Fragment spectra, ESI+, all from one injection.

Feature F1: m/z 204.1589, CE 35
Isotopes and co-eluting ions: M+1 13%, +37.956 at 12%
strong (>30%): 204.1586 [C10H22NO3+ precursor]
medium (5-30%): 55.0538 [C4H7+] 60.0804 [C3H10N+] 73.0644 [C4H9O+] 101.0591 [C5H9O2+]
weak (<5%): 55.0553 56.9177 57.0331 [C3H5O+] 75.9244 79.9413
ID: The ion is C10H22NO3+. (p = 1.00). Retention 230 s.

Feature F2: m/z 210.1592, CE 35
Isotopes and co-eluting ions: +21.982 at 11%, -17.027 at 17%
strong (>30%): 151.1223 [C9H15N2+ (loss of C2H5NO)] 192.1010 210.1591 [C11H20N3O+ precursor]
medium (5-30%): 59.0287 70.0648 [C4H8N+] 71.0688 87.9603
ID: The ion is C11H20N3O+. This ion alone may not settle the call. (p = 0.95). Retention 230 s.

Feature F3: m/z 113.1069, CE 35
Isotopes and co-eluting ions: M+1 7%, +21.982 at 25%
strong (>30%): 55.0539 [C4H7+ (loss of C2H6N2)] 70.0648 [C4H8N+ (loss of C2H5N)] 72.0803 [C4H10N+ (loss of C2H3N)]
medium (5-30%): 56.0573 69.0693 [C5H9+ (loss of CH4N2)] 71.0680 76.8873 83.0680 97.0997 102.0526
ID: The ion is C6H13N2+. (p = 0.99). Retention 231 s.

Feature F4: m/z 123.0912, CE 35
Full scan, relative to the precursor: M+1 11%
strong (>30%): 83.0600 [C4H7N2+ (loss of C3H4)] 108.0802
medium (5-30%): 56.0490 [C3H6N+ (loss of C4H5N)] 67.0539 [C5H7+ (loss of C2H4N2)] 80.0493 [C5H6N+ (loss of C2H5N)] 81.0695 [C6H9+ (loss of CH2N2)] 91.0536 93.0569 98.0959 107.0598 [C6H7N2+ (loss of CH4)]
ID: The ion is C7H11N2+. (p = 0.97). Retention 231 s.
Candidates for C7H11N2 [M]+, with the chance of each: 1-methyl-3-prop-2-enylimidazol-1-ium, C=CCn1cc[n+](C)c1: 0.19; something else: 0.81

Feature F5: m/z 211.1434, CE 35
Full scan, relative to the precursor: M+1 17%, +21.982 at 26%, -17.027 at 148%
strong (>30%): 193.1328 [C11H17N2O+ (loss of H2O)] 211.1434 [C11H19N2O2+ precursor]
medium (5-30%): 81.0443 [C4H5N2+] 82.0521 87.0779 111.8787 117.0522 147.0437
ID: The ion is C11H19N2O2+. (p = 0.98). Retention 231 s.

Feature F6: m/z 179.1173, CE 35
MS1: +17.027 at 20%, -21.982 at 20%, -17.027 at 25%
strong (>30%): 121.0643 [C8H9O+ (loss of C2H6N2)] 179.1172 [C10H15N2O+ precursor]
medium (5-30%): 59.0602 [C2H7N2+] 68.0809 73.0280 80.0493 [C5H6N+ (loss of C5H9NO)] 88.0456 107.0486 [C7H7O+ (loss of C3H8N2)]
ID: The ion is C10H15N2O+. Likely class: Phenol ethers. (p = 1.00). Retention 231 s.

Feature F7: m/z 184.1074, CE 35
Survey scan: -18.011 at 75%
strong (>30%): 70.0647 [C4H8N+] 166.0966 [C8H12N3O+ (loss of H2O)]
medium (5-30%): 69.0444 [C3H5N2+] 71.0488 [C4H7O+] 84.0803 [C5H10N+] 85.0644 [C5H9O+ (loss of C3H5N3O)] 126.0907 [C7H12NO+ (loss of CH2N2O)] 138.1017 [C7H12N3+ (loss of CH2O2)] 146.0875 184.1079 [C8H14N3O2+ precursor]
ID: The ion is C8H14N3O2+. (p = 0.99). Retention 232 s.

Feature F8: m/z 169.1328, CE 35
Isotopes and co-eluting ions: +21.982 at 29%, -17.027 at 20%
strong (>30%): 70.0647 [C4H8N+ (loss of C5H9NO)] 169.1327 [C9H17N2O+ precursor]
medium (5-30%): 97.0880 152.1062 [C9H14NO+ (loss of NH3)] 159.1562
ID: The ion is C9H17N2O+. (p = 1.00). Retention 233 s.

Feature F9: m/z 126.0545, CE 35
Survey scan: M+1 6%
strong (>30%): 126.0544 [C6H8NO2+ precursor]
medium (5-30%): 53.0383 [C4H5+ (loss of C2H3NO2)] 56.0491 [C3H6N+ (loss of C3H2O2)] 71.0124 [C3H3O2+ (loss of C3H5N)] 81.0331 [C5H5O+ (loss of CH3NO)]
weak (<5%): 54.0335 [C3H4N+ (loss of C3H4O2)] 70.0648 [C4H8N+ (loss of C2O2)] 80.0491 [C5H6N+ (loss of CH2O2)] 84.0804 108.0438 [C6H6NO+ (loss of H2O)]
ID: Likely formula C6H7NO2 ([M+H]+, ion C6H8NO2+). (p = 0.98). Retention 233 s.
Candidates for C6H7NO2 [M+H]+, with the chance of each: 2-methyl-4H-1,4-oxazepin-5-one, CC1=CNC(=O)C=CO1: 0.06; Cc1occc(=O)c1N (in silico): 0.04; Cc1c(N)occc1=O (in silico): 0.03; something else: 0.87

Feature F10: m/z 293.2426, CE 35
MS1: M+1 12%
strong (>30%): 160.1325 [C8H18NO2+]
medium (5-30%): 59.0489 [C3H7O+] 59.9514 84.0804 [C5H10N+] 102.0909 [C5H12NO+] 142.1221 [C8H16NO+] 293.2430 [C14H33N2O4+ precursor]
weak (<5%): 65.0522 101.0593 246.0102
ID: C14H32N2O4, seen as [M+H]+. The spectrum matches Edetol, CC(O)CN(CCN(CC(C)O)CC(C)O)CC(C)O (MSI level 2). Retention 233 s.

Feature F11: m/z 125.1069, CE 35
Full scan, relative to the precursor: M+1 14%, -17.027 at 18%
strong (>30%): 125.1067 [C7H13N2+ precursor]
medium (5-30%): 56.0491 [C3H6N+ (loss of C4H7N)] 70.0647 [C4H8N+ (loss of C3H5N)] 98.0958 [C6H12N+ (loss of HCN)]
weak (<5%): 81.0695 [C6H9+ (loss of CH4N2)] 82.0521 82.0647 [C5H8N+ (loss of C2H5N)] 83.0600 [C4H7N2+ (loss of C3H6)] 97.0756 [C5H9N2+ (loss of C2H4)] 108.0801 [C7H10N+ (loss of NH3)]
ID: The ion is C7H13N2+. (p = 1.00). Retention 234 s.

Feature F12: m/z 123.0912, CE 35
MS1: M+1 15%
strong (>30%): 123.0911 [C7H11N2+ precursor]
medium (5-30%): 81.0443 [C4H5N2+ (loss of C3H6)]
weak (<5%): 79.0539 [C6H7+ (loss of CH4N2)] 80.0490 [C5H6N+ (loss of C2H5N)] 82.0523 96.0801 [C6H10N+ (loss of HCN)] 107.0598 [C6H7N2+ (loss of CH4)] 108.0321 108.0677 [C6H8N2+•] 111.0551
ID: Likely formula C7H10N2 ([M+H]+, ion C7H11N2+). (p = 0.71). Retention 234 s.

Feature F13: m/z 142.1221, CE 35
strong (>30%): 72.0804 [C4H10N+ (loss of C4H6O)] 84.0803 [C5H10N+ (loss of C3H6O)]
medium (5-30%): 55.0539 [C4H7+ (loss of C4H9NO)] 56.0492 [C3H6N+ (loss of C5H10O)] 70.0647 [C4H8N+ (loss of C4H8O)] 114.1019 142.1219 [C8H16NO+ precursor]
ID: The ion is C8H16NO+. May be an in-source fragment. (p = 1.00). Retention 234 s.

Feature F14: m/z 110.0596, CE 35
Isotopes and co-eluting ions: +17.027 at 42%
strong (>30%): 110.0595 [C6H8NO+ precursor]
medium (5-30%): 80.0491 [C5H6N+ (loss of CH2O)] 82.0646 [C5H8N+ (loss of CO)]
weak (<5%): 67.0415 83.9647
ID: Likely formula C6H7NO ([M+H]+, ion C6H8NO+). (p = 0.94). Retention 234 s.
Candidates for C6H7NO [M+H]+, with the chance of each: Cn1cccc1C=O: 0.42; something else: 0.58

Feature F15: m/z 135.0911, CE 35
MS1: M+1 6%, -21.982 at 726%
strong (>30%): 135.0911 [C8H11N2+ precursor]
medium (5-30%): 80.0491 [C5H6N+ (loss of C3H5N)] 107.0599 [C6H7N2+ (loss of C2H4)] 118.0644 [C8H8N+ (loss of NH3)]
weak (<5%): 50.9261 53.0383 [C4H5+ (loss of C4H6N2)] 78.0741 91.0540 [C7H7+ (loss of CH4N2)] 94.0647 [C6H8N+ (loss of C2H3N)] 107.0488
ID: The ion is C8H11N2+. (p = 1.00). Retention 235 s.

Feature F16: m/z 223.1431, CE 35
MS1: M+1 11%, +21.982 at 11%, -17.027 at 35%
strong (>30%): 163.1223 [C10H15N2+ (loss of C2H4O2)] 205.1327 [C12H17N2O+ (loss of H2O)] 223.1433 [C12H19N2O2+ precursor]
medium (5-30%): 59.9443 65.0426 73.0281 [C3H5O2+] 74.0057 177.1382 [C11H17N2+ (loss of CH2O2)] 199.1754 201.1119
ID: The ion is C12H19N2O2+. (p = 0.99). Retention 235 s.

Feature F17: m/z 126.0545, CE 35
strong (>30%): 126.0544 [C6H8NO2+ precursor]
medium (5-30%): 53.0383 [C4H5+ (loss of C2H3NO2)] 56.0492 [C3H6N+ (loss of C3H2O2)] 71.0124 [C3H3O2+ (loss of C3H5N)] 81.0331 [C5H5O+ (loss of CH3NO)]
weak (<5%): 54.0335 [C3H4N+ (loss of C3H4O2)] 55.0539 [C4H7+ (loss of C2HNO2)] 70.0648 [C4H8N+ (loss of C2O2)] 80.0491 [C5H6N+ (loss of CH2O2)] 108.0439 [C6H6NO+ (loss of H2O)]
ID: Likely formula C6H7NO2 ([M+H]+, ion C6H8NO2+). (p = 0.97). Retention 236 s.
Candidates for C6H7NO2 [M+H]+, with the chance of each: 2-methyl-4H-1,4-oxazepin-5-one, CC1=CNC(=O)C=CO1: 0.06; Cc1occc(=O)c1N (in silico): 0.04; Cc1c(N)occc1=O (in silico): 0.03; something else: 0.87

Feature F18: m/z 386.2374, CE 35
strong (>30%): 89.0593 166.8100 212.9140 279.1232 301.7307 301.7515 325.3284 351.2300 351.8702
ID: No annotation. Retention 237 s.

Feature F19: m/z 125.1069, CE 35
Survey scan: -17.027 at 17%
strong (>30%): 125.1068 [C7H13N2+ precursor]
medium (5-30%): 56.0492 [C3H6N+ (loss of C4H7N)] 84.0804 [C5H10N+ (loss of C2H3N)] 98.0961 [C6H12N+ (loss of HCN)]
weak (<5%): 59.9690 70.0648 [C4H8N+ (loss of C3H5N)] 80.0491 [C5H6N+ (loss of C2H7N)] 97.0759 [C5H9N2+ (loss of C2H4)] 108.0804 [C7H10N+ (loss of NH3)] 109.1378
ID: The ion is C7H13N2+. (p = 1.00). Retention 238 s.

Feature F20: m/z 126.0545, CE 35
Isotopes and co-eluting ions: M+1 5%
strong (>30%): 126.0544 [C6H8NO2+ precursor]
medium (5-30%): 53.0383 [C4H5+ (loss of C2H3NO2)] 56.0492 [C3H6N+ (loss of C3H2O2)] 68.0491 [C4H6N+ (loss of C2H2O2)] 71.0124 [C3H3O2+ (loss of C3H5N)] 80.0491 [C5H6N+ (loss of CH2O2)] 81.0331 [C5H5O+ (loss of CH3NO)] 109.0755
weak (<5%): 54.0335 [C3H4N+ (loss of C3H4O2)] 55.0539 [C4H7+ (loss of C2HNO2)]
ID: Likely formula C6H7NO2 ([M+H]+, ion C6H8NO2+). (p = 0.96). Retention 240 s.
Candidates for C6H7NO2 [M+H]+, with the chance of each: 2-methyl-4H-1,4-oxazepin-5-one, CC1=CNC(=O)C=CO1: 0.06; Cc1occc(=O)c1N (in silico): 0.04; Cc1c(N)occc1=O (in silico): 0.03; something else: 0.87

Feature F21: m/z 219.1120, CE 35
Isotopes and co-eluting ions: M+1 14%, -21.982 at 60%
strong (>30%): 159.0910 [C10H11N2+ (loss of C2H4O2)] 201.1015 [C12H13N2O+ (loss of H2O)] 219.1120 [C12H15N2O2+ precursor]
medium (5-30%): 173.0702 [C10H9N2O+ (loss of C2H6O)] 173.1067 [C11H13N2+ (loss of CH2O2)]
weak (<5%): 74.0092 102.8790 132.0810 142.9374 202.2357
ID: Likely formula C12H14N2O2 ([M+H]+, ion C12H15N2O2+). (p = 0.96). Retention 240 s.
Candidates for C12H14N2O2 [M+H]+, with the chance of each: 3-(5,6-dimethyl-1H-benzimidazol-2-yl)propanoic acid, Cc1cc2nc(CCC(=O)O)[nH]c2cc1C: 0.23; something else: 0.77

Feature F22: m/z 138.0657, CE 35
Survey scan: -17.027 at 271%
strong (>30%): 93.0443 [C5H5N2+ (loss of CH3NO)] 121.0391 [C6H5N2O+ (loss of NH3)]
medium (5-30%): 66.0335 [C4H4N+ (loss of C2H4N2O)]
weak (<5%): 56.0128 [C2H2NO+ (loss of C4H6N2)] 121.0759 138.0657 [C6H8N3O+ precursor]
ID: The ion is C6H8N3O+. (p = 1.00). Retention 240 s.

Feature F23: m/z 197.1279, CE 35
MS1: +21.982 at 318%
strong (>30%): 179.1172 [C10H15N2O+ (loss of H2O)] 197.1279 [C10H17N2O2+ precursor]
medium (5-30%): 55.0540 [C4H7+] 70.0648 [C4H8N+] 73.0049 97.0757 [C5H9N2+] 99.0472 137.1068 [C8H13N2+ (loss of C2H4O2)] 151.1224 [C9H15N2+ (loss of CH2O2)] 179.8561
ID: The ion is C10H17N2O2+. (p = 0.97). Retention 241 s.

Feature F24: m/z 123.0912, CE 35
strong (>30%): 123.0911 [C7H11N2+ precursor]
medium (5-30%): 72.0702 80.0492 [C5H6N+ (loss of C2H5N)] 82.0649 [C5H8N+ (loss of C2H3N)] 95.0600 [C5H7N2+ (loss of C2H4)] 108.0677 [C6H8N2+•]
weak (<5%): 53.9394 55.0540 [C4H7+ (loss of C3H4N2)] 87.9619 107.1126
ID: The ion is C7H11N2+. (p = 1.00). Retention 241 s.

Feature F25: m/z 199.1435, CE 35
strong (>30%): 74.0960 [C4H12N+] 199.1433 [C10H19N2O2+ precursor]
medium (5-30%): 53.9806 55.0540 [C4H7+] 66.9927 70.0648 [C4H8N+] 72.0440 [C3H6NO+] 98.0595 [C5H8NO+] 100.0753 [C5H10NO+ (loss of C5H9NO)] 181.1324 [C10H17N2O+ (loss of H2O)]
ID: The ion is C10H19N2O2+. (p = 0.98). Retention 241 s.

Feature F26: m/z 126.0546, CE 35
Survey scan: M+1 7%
strong (>30%): 126.0544 [C6H8NO2+ precursor]
medium (5-30%): 53.0383 [C4H5+ (loss of C2H3NO2)] 111.0310 [C5H5NO2+•]
weak (<5%): 54.0335 [C3H4N+ (loss of C3H4O2)] 55.0539 [C4H7+ (loss of C2HNO2)] 56.0492 [C3H6N+ (loss of C3H2O2)] 71.0124 [C3H3O2+ (loss of C3H5N)] 80.0491 [C5H6N+ (loss of CH2O2)] 81.0331 [C5H5O+ (loss of CH3NO)] 109.0755
ID: The ion is C6H8NO2+. (p = 1.00). Retention 243 s.

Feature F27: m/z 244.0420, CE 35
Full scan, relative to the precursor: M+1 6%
strong (>30%): 244.0417 [C13H10NO2S+ precursor]
medium (5-30%): 216.0464 [C12H10NOS+ (loss of CO)]
weak (<5%): 66.8847 86.0594 98.0054 [C4H4NS+] 100.1117 183.0671 [C12H9NO+•] 203.7901 211.0618 [C13H9NO2+•]
ID: Formula only (level 4): C13H9NO2S, [M+H]+. Retention 243 s.

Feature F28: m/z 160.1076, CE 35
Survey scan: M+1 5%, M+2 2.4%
strong (>30%): 59.0488 [C3H7O+] 101.0592 [C5H9O2+ (loss of CH5N3)]
medium (5-30%): 86.0596 [C4H8NO+ (loss of C2H6N2O)] 118.0857 [C5H12NO2+ (loss of CH2N2)] 160.1074 [C6H14N3O2+ precursor]
weak (<5%): 69.0331 [C4H5O+ (loss of C2H9N3O)] 111.0549
ID: Likely formula C6H13N3O2 ([M+H]+, ion C6H14N3O2+). (p = 1.00). Retention 243 s.
Candidates for C6H13N3O2 [M+H]+, with the chance of each: Guanidinobutyric acid methyl ester, COC(=O)CCCNC(=N)N: 0.49; something else: 0.51

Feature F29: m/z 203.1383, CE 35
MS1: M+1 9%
strong (>30%): 55.0539 [C4H7+] 61.0392 83.0487 [C5H7O+] 85.0392 [C3H5N2O+] 89.0341 [C2H5N2O2+] 107.0849 [C8H11+ (loss of CH8N2O3)] 125.0954 [C8H13O+ (loss of CH6N2O2)] 142.1220 [C8H16NO+ (loss of CH3NO2)] 203.1384 [C9H19N2O3+ precursor]
medium (5-30%): 114.1270 [C7H16N+ (loss of C2H3NO3)]
ID: Likely formula C9H18N2O3 ([M+H]+, ion C9H19N2O3+). (p = 0.90). Retention 243 s.

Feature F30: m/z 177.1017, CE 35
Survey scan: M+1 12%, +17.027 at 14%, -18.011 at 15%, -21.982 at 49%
strong (>30%): 177.1016 [C10H13N2O+ precursor]
medium (5-30%): 58.9765 75.1014 91.0537 [C7H7+ (loss of C3H6N2O)] 101.8911 107.0487 [C7H7O+ (loss of C3H6N2)] 108.0547 160.0749 [C10H10NO+ (loss of NH3)]
ID: The ion is C10H13N2O+. (p = 0.98). Retention 243 s.

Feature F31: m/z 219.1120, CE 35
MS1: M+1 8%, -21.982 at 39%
strong (>30%): 149.0703 [C8H9N2O+ (loss of C4H6O)] 159.0910 [C10H11N2+ (loss of C2H4O2)] 201.1015 [C12H13N2O+ (loss of H2O)] 219.1120 [C12H15N2O2+ precursor]
medium (5-30%): 132.0437 [C8H6NO+ (loss of C4H9NO)] 173.1064 [C11H13N2+ (loss of CH2O2)]
weak (<5%): 71.0485 [C4H7O+] 96.9421 126.1540 136.8479
ID: Likely formula C12H14N2O2 ([M+H]+, ion C12H15N2O2+). (p = 0.93). Retention 244 s.
Candidates for C12H14N2O2 [M+H]+, with the chance of each: 3-(5,6-dimethyl-1H-benzimidazol-2-yl)propanoic acid, Cc1cc2nc(CCC(=O)O)[nH]c2cc1C: 0.23; something else: 0.77

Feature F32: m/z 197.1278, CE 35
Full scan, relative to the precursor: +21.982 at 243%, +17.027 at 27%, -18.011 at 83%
strong (>30%): 137.1069 [C8H13N2+ (loss of C2H4O2)] 151.1225 [C9H15N2+ (loss of CH2O2)] 179.1172 [C10H15N2O+ (loss of H2O)] 197.1279 [C10H17N2O2+ precursor]
medium (5-30%): 87.0589 97.0756 [C5H9N2+] 109.0754 [C6H9N2+ (loss of C4H8O2)] 160.8476
ID: Likely formula C10H16N2O2 ([M+H]+, ion C10H17N2O2+). (p = 0.92). Retention 244 s.

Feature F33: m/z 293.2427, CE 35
strong (>30%): 160.1326 [C8H18NO2+]
medium (5-30%): 64.9059 84.0805 [C5H10N+] 85.8731 102.0909 [C5H12NO+] 109.0789 142.1220 [C8H16NO+] 223.7780 234.0414 293.2437 [C14H33N2O4+ precursor]
ID: Edetol, CC(O)CN(CCN(CC(C)O)CC(C)O)CC(C)O; C14H32N2O4, [M+H]+. No standard was run. (p = 0.91). Retention 244 s.
Candidates for C14H32N2O4 [M+H]+, with the chance of each: Edetol, CC(O)CN(CCN(CC(C)O)CC(C)O)CC(C)O: 0.91; something else: 0.09

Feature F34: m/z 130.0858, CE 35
strong (>30%): 70.0647 [C4H8N+ (loss of C2H4O2)] 88.1116
medium (5-30%): 57.0696 [C4H9+ (loss of C2H3NO2)] 74.0960 [C4H12N+ (loss of C2O2)] 130.0858 [C6H12NO2+ precursor]
weak (<5%): 84.0806 86.0960
ID: Likely formula C6H11NO2 ([M+H]+, ion C6H12NO2+). (p = 0.95). Retention 245 s.

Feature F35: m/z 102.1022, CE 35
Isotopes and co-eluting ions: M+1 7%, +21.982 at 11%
strong (>30%): 60.0804 [C3H10N+ (loss of CH2N2)] 102.1021 [C4H12N3+ precursor]
medium (5-30%): 58.0648 [C3H8N+ (loss of CH4N2)] 60.0553 85.0756 [C4H9N2+ (loss of NH3)]
weak (<5%): 67.9519 72.0803 74.0960 84.9255
ID: Likely formula C4H11N3 ([M+H]+, ion C4H12N3+). (p = 0.95). Retention 246 s.
Candidates for C4H11N3 [M+H]+, with the chance of each: 2-propylguanidine, CCCN=C(N)N: 0.29; something else: 0.71

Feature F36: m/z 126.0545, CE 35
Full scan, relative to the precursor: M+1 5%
strong (>30%): 126.0544 [C6H8NO2+ precursor]
medium (5-30%): 53.0383 [C4H5+ (loss of C2H3NO2)] 56.0492 [C3H6N+ (loss of C3H2O2)] 71.0124 [C3H3O2+ (loss of C3H5N)] 81.0331 [C5H5O+ (loss of CH3NO)] 111.0309 [C5H5NO2+•]
weak (<5%): 54.0335 [C3H4N+ (loss of C3H4O2)] 70.0647 [C4H8N+ (loss of C2O2)] 80.0491 [C5H6N+ (loss of CH2O2)] 108.0439 [C6H6NO+ (loss of H2O)]
ID: The ion is C6H8NO2+. (p = 1.00). Retention 246 s.

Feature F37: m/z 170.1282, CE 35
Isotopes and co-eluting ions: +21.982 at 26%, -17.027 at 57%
strong (>30%): 70.0647 [C4H8N+]
medium (5-30%): 93.0568 111.0911 [C6H11N2+ (loss of C2H5NO)] 112.0757 [C6H10NO+ (loss of C2H6N2)] 170.1279 [C8H16N3O+ precursor]
weak (<5%): 73.0922
ID: Likely formula C8H15N3O ([M+H]+, ion C8H16N3O+). (p = 0.93). Retention 247 s.

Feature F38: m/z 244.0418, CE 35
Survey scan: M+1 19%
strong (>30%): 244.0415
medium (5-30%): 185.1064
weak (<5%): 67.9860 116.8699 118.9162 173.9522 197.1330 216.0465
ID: No confident match or formula. Retention 247 s.

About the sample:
Sample origin: Homo sapiens
Instrument: Obitrap ID-X Tribrid
Clinical group: deceased body donor
Method: HILIC, positive ESI, metabolomics
Decomposition stage: Skeletonised
Material: tibial bone
Time: 219 days post-mortem
Dataset: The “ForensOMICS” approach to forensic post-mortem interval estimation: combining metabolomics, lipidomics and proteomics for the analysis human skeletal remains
